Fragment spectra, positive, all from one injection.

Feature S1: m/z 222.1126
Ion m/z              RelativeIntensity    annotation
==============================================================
70.0659              4                    C4H8N+
84.0815              8                    C5H10N+
95.0495              5                    C6H7O+
101.0601             5                    C5H9O2+
119.0732             6
123.0916             6
158.0964             18                   C11H12N+ loss of CH2O2 + H2O
176.1070             100                  C11H14NO+ loss of CH2O2
177.1107             4
222.1107             23                   precursor
ID: C12H16NO3+; most likely C12H15NO3 as [M+H]+. No structure assigned. Class: Carboxylic acids and derivatives. tR 41 s.

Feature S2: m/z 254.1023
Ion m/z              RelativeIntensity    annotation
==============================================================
55.0551              16                   C4H7+
59.0499              3
83.0498              6                    C5H7O+
84.0812              6                    C5H10N+
101.0601             28                   C5H9O2+
105.0703             10                   C8H9+
112.0396             9                    C5H6NO2+
140.0342             93                   C6H6NO3+
141.0379             3
154.0499             100                  C7H8NO3+
236.1281             16
254.1017             16                   precursor
ID: C12H16NO5+; most likely C12H15NO5 as [M+H]+. No structure assigned. tR 55 s.

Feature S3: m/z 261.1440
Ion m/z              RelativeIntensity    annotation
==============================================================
56.0502              5                    C3H6N+
64.0538              4
69.0704              4
70.0295              5
70.0660              7
71.9106              4
74.0607              5
75.9976              4
84.0449              30                   C4H6NO+
84.0814              25
86.0970              100                  C5H12N+
87.1002              4
101.0603             8
102.0552             8                    C4H8NO2+
110.0718             4
130.0502             13                   C5H8NO3+
130.0864             4
132.1020             59                   C6H14NO2+
147.1123             4
161.0711             5
169.1339             5
198.1122             20                   C10H16NO3+ loss of CH5NO2
216.0648             4
219.0827             5
244.1181             9                    C11H18NO5+ loss of NH3
ID: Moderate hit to gamma-Glutamylleucine, O=C(CCC(N)C(=O)O)NC(CC(C)C)C(=O)O; C11H20N2O5 as [M+H]+. The formula is firmer than the structure. (Carboxylic acids and derivatives). tR 49 s.

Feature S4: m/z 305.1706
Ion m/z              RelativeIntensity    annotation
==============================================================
55.0551              3
70.0659              3
72.0816              3
82.0657              5                    C5H8N+
83.0499              3
84.0813              11                   C5H10N+
86.0971              10                   C5H12N+
100.0761             100                  C5H10NO+
101.0602             4                    C5H9O2+
116.0707             7                    C5H10NO2+
128.0712             5                    C6H10NO2+
130.0865             4                    C6H12NO2+
132.1022             11                   C6H14NO2+
145.0971             5                    C6H13N2O2+
146.0812             67                   C6H12NO3+
158.1175             4
187.0865             11                   C11H11N2O+
215.1390             5                    C10H19N2O3+ loss of C3H6O3
241.1541             4
259.1654             30                   C12H23N2O4+ loss of CH2O2
287.1602             7                    C13H23N2O5+ loss of H2O
ID: C13H25N2O6+; most likely C13H24N2O6 as [M+H]+. No structure assigned. Class: Carboxylic acids and derivatives. tR 54 s.
Possible structures for C13H24N2O6 [M+H]+ (probability): CCC(C)C(NC(=O)C(NC(C)C(=O)O)C(C)O)C(=O)O (in silico): 0.05 | CCC(C)C(NC(=O)C(C)NC(C(=O)O)C(C)O)C(=O)O (in silico): 0.05 | not listed: 0.90

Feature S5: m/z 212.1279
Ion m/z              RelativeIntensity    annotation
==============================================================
55.0548              5                    C4H7+
63.0364              3
69.0706              9                    C5H9+
70.0657              18                   C4H8N+
72.0814              8                    C4H10N+
82.0656              6                    C5H8N+
83.0496              3                    C5H7O+
84.0816              27                   C5H10N+
86.0970              11                   C5H12N+
87.0445              10                   C4H7O2+
89.0421              5
101.0603             10                   C5H9O2+
110.0717             5
112.0397             14                   C5H6NO2+
126.0550             24                   C6H8NO2+ loss of C5H10O
130.0866             4                    C6H12NO2+ loss of C5H6O
148.1120             9                    C10H14N+ loss of CH2O2 + H2O
166.0494             3
166.0861             13                   C9H12NO2+ loss of C2H6O
166.1240             4
170.0811             4                    C8H12NO3+ loss of C3H6
184.0970             10                   C9H14NO3+ loss of C2H4
188.9255             4
190.7960             4
195.1121             4
212.1278             100                  precursor
ID: Best ion formula, uncertain: C11H18NO3+. tR 40 s.

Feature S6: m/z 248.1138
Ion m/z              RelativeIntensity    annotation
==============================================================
52.0181              1                    C3H2N+
56.0502              2                    C3H6N+
68.0624              2
70.0659              9                    C4H8N+
72.0814              2                    C4H10N+
84.0812              9                    C5H10N+
86.0969              7
86.8946              1
101.0597             3                    C5H9O2+
104.0531             2
104.8704             1
112.0872             6                    C5H10N3+
116.0707             3                    C5H10NO2+
130.0858             3
131.8247             1
132.1017             3
201.1231             3
215.0802             3                    C10H9N5O+•
217.0969             2                    C10H11N5O+•
218.1016             2
230.1030             16                   C11H12N5O+ loss of H2O
231.1108             4                    C11H13N5O+•
248.1136             100                  precursor
ID: C11H14N5O2+ fits the precursor and fragments; [M+H]+ of C11H13N5O2. Structure not assigned. tR 42 s.

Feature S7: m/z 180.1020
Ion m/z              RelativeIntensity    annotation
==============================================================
55.0551              11                   C4H7+
63.9635              6
80.0502              41                   C5H6N+
82.0656              8                    C5H8N+ loss of C5H6O2
83.0499              9                    C5H7O+ loss of C5H7NO
84.0814              17                   C5H10N+ loss of C5H4O2
95.1150              8
101.0602             24                   C5H9O2+ loss of C5H5N
121.0661             8
134.0959             12                   C9H12N+ loss of CH2O2
138.9855             9
162.0915             10                   C10H12NO+ loss of H2O
163.0392             19
174.9851             40
180.1014             100                  precursor
ID: Ion formula C10H14NO2+; adduct and structure open. tR 55 s.
Possible structures for C10H14NO2 [M]+ (probability): carboxybutylpyridinium, O=C(O)CCCC[n+]1ccccc1: 0.50 | not listed: 0.50

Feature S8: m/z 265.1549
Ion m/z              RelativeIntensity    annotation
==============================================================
55.0551              3                    C4H7+
68.0212              3
70.0658              9                    C4H8N+
84.0814              11                   C5H10N+
101.0601             5                    C5H9O2+
120.0805             3                    C8H10N+
149.0601             5                    C9H9O2+
165.1021             12                   C9H13N2O+
166.0868             7                    C9H12NO2+ loss of C5H9NO
179.1353             3
265.1545             100                  precursor
ID: Ion formula C14H21N2O3+; adduct and structure open. tR 56 s.

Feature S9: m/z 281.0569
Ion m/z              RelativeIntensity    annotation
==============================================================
52.0715              9
55.0551              11                   C4H7+
83.0807              12
84.0813              34                   C5H10N+
86.0970              20                   C5H12N+
102.9712             12
162.0553             15                   C9H8NO2+
180.0666             15                   C9H10NO3+
180.1018             12                   C10H14NO2+
199.7785             12
235.1443             18
259.7711             11
281.0565             100                  precursor
ID: Ion formula C10H14N2NaO4S+; adduct and structure open. Another ion of the same compound would help confirm this. tR 69 s.

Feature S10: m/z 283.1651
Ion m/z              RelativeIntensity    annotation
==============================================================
55.0550              5                    C4H7+
58.9673              3
59.0613              3                    C2H7N2+
70.0659              6                    C4H8N+
70.9272              2
83.0497              5                    C5H7O+
83.0608              12                   C4H7N2+
84.0813              9                    C5H10N+
101.0602             15                   C5H9O2+
122.0714             7
136.0758             7                    C8H10NO+
149.8334             4
182.0811             5                    C9H12NO3+
183.1131             26                   C9H15N2O2+
265.1139             3
266.1053             4
283.1651             100                  precursor
ID: Ion formula C14H23N2O4+; adduct and structure open. Another ion of the same compound would help confirm this. tR 60 s.

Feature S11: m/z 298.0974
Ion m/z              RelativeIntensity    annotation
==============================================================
61.0114              3
70.0658              5                    C4H8N+
72.0812              4                    C4H10N+
84.0813              22                   C5H10N+
97.0285              4                    C5H5O2+
110.0716             6                    C5H8N3+
116.0711             5                    C5H10NO2+
136.0619             100                  C5H6N5+ protonated adenine
137.0658             4
145.0325             3
201.8865             3
235.0769             3
298.0958             8                    precursor
ID: Best structure, with high confidence: 5'-methylthioadenosine, CSCC1OC(n2cnc3c(N)ncnc32)C(O)C1O (C11H15N5O3S, [M+H]+). Class: 5'-deoxyribonucleosides. tR 51 s.
Possible structures for C11H15N5O3S [M+H]+ (probability): 5'-methylthioadenosine, CSCC1OC(n2cnc3c(N)ncnc32)C(O)C1O: 0.91 | not listed: 0.09

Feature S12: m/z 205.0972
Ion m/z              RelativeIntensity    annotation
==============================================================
84.0814              14
113.9610             4
118.0652             8                    C8H8N+ loss of C3H5NO2
120.0812             13
132.0806             5                    C9H10N+ loss of C2H3NO2
144.0805             14                   C10H10N+ loss of CH3NO2
146.0599             95                   C9H8NO+ loss of C2H5NO
159.0919             14                   C10H11N2+ loss of CH2O2
160.0761             9                    C10H10NO+ loss of CH3NO
170.0607             5                    C11H8NO+ loss of H2O + NH3
188.0704             100                  C11H10NO2+ loss of NH3
205.0972             14                   precursor
ID: Tryptophan, C11H12N2O2, [M+H]+, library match (level 2). SMILES NC(Cc1c[nH]c2ccccc12)C(=O)O Ambiguous: O=C(O)CNCc1c[nH]c2ccccc12 fits too. Belongs to Organoheterocyclic compounds / Indoles and derivatives. tR 48 s.

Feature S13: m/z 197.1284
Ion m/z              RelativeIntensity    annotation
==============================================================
84.0814              32                   C5H10N+
98.0605              10                   C5H8NO+ loss of C5H9NO
101.0600             3
130.0865             14                   C6H12NO2+ loss of C4H5N
134.0964             100                  C9H12N+ loss of CH5NO2
135.0999             5
152.1068             5                    C9H14NO+ loss of CH3NO
153.1022             6                    C8H13N2O+ loss of C2H4O
174.9847             11
180.1021             5                    C10H14NO2+ loss of NH3
197.1283             21                   precursor
ID: Ion formula C10H17N2O2+; adduct and structure open. Class: Carboxylic acids and derivatives. tR 78 s.

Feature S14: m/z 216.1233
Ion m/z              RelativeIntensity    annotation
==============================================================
70.0659              4
84.0815              7                    C5H10N+
96.0449              26                   C5H6NO+
114.0378             6
116.0710             3
121.0650             100                  C8H9O+ loss of C2H9NO3
122.0684             5
138.0912             19                   C8H12NO+ loss of C2H6O3
152.0712             4
152.1065             6                    C9H14NO+ loss of CH2O2 + H2O
169.0615             3
170.0808             3
198.1125             49                   C10H16NO3+ loss of H2O
216.1236             6                    precursor
ID: C10H18NO4+; most likely C10H17NO4 as [M+H]+. No structure assigned. tR 39 s.

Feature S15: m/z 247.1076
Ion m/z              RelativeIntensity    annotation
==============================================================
74.0243              3
129.0698             3
130.0650             9                    C9H8N+
132.0807             9                    C9H10N+
144.0808             12                   C10H10N+
146.0604             8                    C9H8NO+
156.0807             100                  C11H10N+ loss of C2H5NO3
157.0842             6
158.0965             5                    C11H12N+ loss of C2H3NO3
160.0756             7                    C10H10NO+ loss of C3H5NO2
168.0806             5                    C12H10N+ loss of CH5NO3
170.0598             10                   C11H8NO+ loss of C2H7NO2
174.0911             17                   C11H12NO+ loss of C2H3NO2
183.0914             3
184.0756             13                   C12H10NO+ loss of CH5NO2
188.0703             16                   C11H10NO2+ loss of C2H5NO
201.1021             3
202.0862             9                    C12H12NO2+ loss of CH3NO
212.0703             5                    C13H10NO2+ loss of H2O + NH3
229.0963             10
230.0810             30                   C13H12NO3+ loss of NH3
231.0840             3
247.1066             10                   precursor
ID: C13H15N2O3+; most likely C13H14N2O3 as [M+H]+. No structure assigned. tR 80 s.
Possible structures for C13H14N2O3 [M+H]+ (probability): O=C(O)C1Cc2c([nH]c3ccccc23)C(CO)N1: 0.43 | 2-amino-5-(1H-indol-3-yl)-4-oxopentanoic acid, NC(CC(=O)Cc1c[nH]c2ccccc12)C(=O)O: 0.04 | not listed: 0.53

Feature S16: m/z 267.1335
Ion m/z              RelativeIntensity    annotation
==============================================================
55.0550              13
56.0503              10                   C3H6N+
70.0659              11                   C4H8N+
72.0815              6                    C4H10N+
74.0607              100                  C3H8NO+
83.0500              12
84.0815              19                   C5H10N+
101.0603             23
105.0705             6
120.0812             32                   C8H10N+
137.9171             6
149.0596             10                   C9H9O2+
166.0862             74                   C9H12NO2+
167.0814             47
193.0169             9
208.0973             9
210.2007             7
221.1277             11
249.1222             11
267.1341             96                   precursor
ID: Formula C13H18N2O4, ion [M+H]+. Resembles H-Thr-Phe-OH (CC(O)C(N)C(=O)NC(Cc1ccccc1)C(=O)O) but not peak for peak; possibly an isomer. (Carboxylic acids and derivatives). tR 54 s.

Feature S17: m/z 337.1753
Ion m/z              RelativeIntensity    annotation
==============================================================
70.0659              18                   C4H8N+
72.0816              7                    C4H10N+
81.0336              7                    C5H5O+
84.0814              36                   C5H10N+
101.0601             6                    C5H9O2+
110.0721             8
116.0712             7                    C5H10NO2+
130.0864             9                    C6H12NO2+
142.0494             5                    C6H8NO3+
168.8835             5
197.1132             5                    C6H17N2O5+
205.0971             7                    C11H13N2O2+
225.0990             5                    C11H15NO4+•
235.1092             6
237.1238             6                    C12H17N2O3+
319.1646             11                   C17H23N2O4+ loss of H2O
337.1757             100                  precursor
ID: Best ion formula, uncertain: C17H25N2O5+. Another ion of the same compound would help confirm this. tR 40 s.

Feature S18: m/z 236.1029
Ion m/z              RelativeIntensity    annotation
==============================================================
55.0550              5                    C4H7+
84.0815              4                    C5H10N+
87.0446              4                    C4H7O2+
101.0602             11                   C5H9O2+
105.0702             15                   C8H9+
137.1074             13                   C8H13N2+ loss of C3HNO3
150.0660             6                    C7H8N3O+ loss of C4H6O2
200.0826             2
208.0974             2
218.0925             76                   C11H12N3O2+ loss of H2O
219.0965             5
236.1036             100                  precursor
ID: C11H14N3O3+; most likely C11H13N3O3 as [M+H]+. No structure assigned. tR 45 s.
Possible structures for C11H13N3O3 [M+H]+ (probability): 4-[(2-oxo-1,3-dihydrobenzimidazol-5-yl)amino]butanoic acid, O=C(O)CCCNc1ccc2[nH]c(=O)[nH]c2c1: 0.37 | not listed: 0.63

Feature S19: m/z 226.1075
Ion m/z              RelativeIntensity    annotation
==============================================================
55.0550              16                   C4H7+
59.0499              3                    C3H7O+
83.0497              8                    C5H7O+
101.0602             28                   C5H9O2+
126.0551             63                   C6H8NO2+
127.0586             2
207.1128             4
226.1073             100                  precursor
ID: Ion formula C11H16NO4+; adduct and structure open. tR 53 s.

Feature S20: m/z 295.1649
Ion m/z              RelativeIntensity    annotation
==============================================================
72.0812              7                    C4H10N+
83.0501              5                    C5H7O+
84.0813              18                   C5H10N+
86.0969              62                   C5H12N+
100.0761             20                   C5H10NO+
101.0604             13                   C5H9O2+
177.1021             6                    C10H13N2O+
178.0870             7                    C10H12NO2+
182.0815             9                    C9H12NO3+
195.1135             8                    C10H15N2O2+
249.1238             6                    C13H17N2O3+ loss of C2H6O
260.0920             8
277.1548             9                    C15H21N2O3+ loss of H2O
278.1041             8
279.1362             6
295.1649             100                  precursor
ID: C15H23N2O4+; most likely C15H22N2O4 as [M+H]+. No structure assigned. Class: Carboxylic acids and derivatives. tR 66 s.
Possible structures for C15H22N2O4 [M+H]+ (probability): 2-(6-aminohexanoylamino)-3-(4-hydroxyphenyl)propanoic acid, NCCCCCC(=O)NC(Cc1ccc(O)cc1)C(=O)O: 0.06 | H-Leu-Tyr-OH, CC(C)CC(N)C(=O)NC(Cc1ccc(O)cc1)C(=O)O: 0.04 | not listed: 0.90

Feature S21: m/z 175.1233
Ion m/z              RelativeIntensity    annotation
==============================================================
55.0188              2
60.0564              5
67.0548              1                    C5H7+
69.0816              1
70.0657              7                    C4H8N+
72.0815              2                    C4H10N+
73.9509              1
84.0814              5                    C5H10N+ loss of C6H5N
91.0546              1                    C7H7+ loss of C4H8N2
94.0658              3                    C6H8N+ loss of C5H7N
102.0556             1
112.0765             2
112.0877             1
114.1030             1
116.0708             6
118.0655             2                    C8H8N+ loss of C3H7N
119.0731             4                    C8H9N+•
125.0023             3
129.0701             2                    C10H9+ loss of CH6N2
130.0654             3                    C9H8N+ loss of C2H7N
130.0978             1
143.0728             2                    C10H9N+•
148.1121             12                   C10H14N+ loss of HCN
158.0965             14                   C11H12N+ loss of NH3
161.0742             1
175.1230             100                  precursor
ID: Ion formula C11H15N2+; adduct and structure open. tR 41 s.

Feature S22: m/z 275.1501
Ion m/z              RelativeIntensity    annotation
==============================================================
70.0659              7                    C4H8N+
72.0818              6                    C4H10N+
84.0812              19                   C5H10N+
116.1073             6                    C6H14NO+
175.0867             6                    C10H11N2O+
182.0809             7                    C7H10N4O2+•
200.0138             5
257.1402             27                   C14H17N4O+ loss of H2O
275.1501             100                  precursor
ID: Best ion formula, uncertain: C14H19N4O2+. tR 82 s.

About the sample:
Species: Rattus norvegicus
MS platform: Q Exactive
Sample: method: C18 reverse phase, positive mode, Q Exactive; time: time point 1; strain: Sprague Dawley; material: feces; latitude and longitude as deposited: 42.06 N, 87.67 W; treatment: prebiotic diet (GOS and polydextrose); extract: methanol-water methanol-water (1:1)
Study: ONR Primary - Stool and Plasma
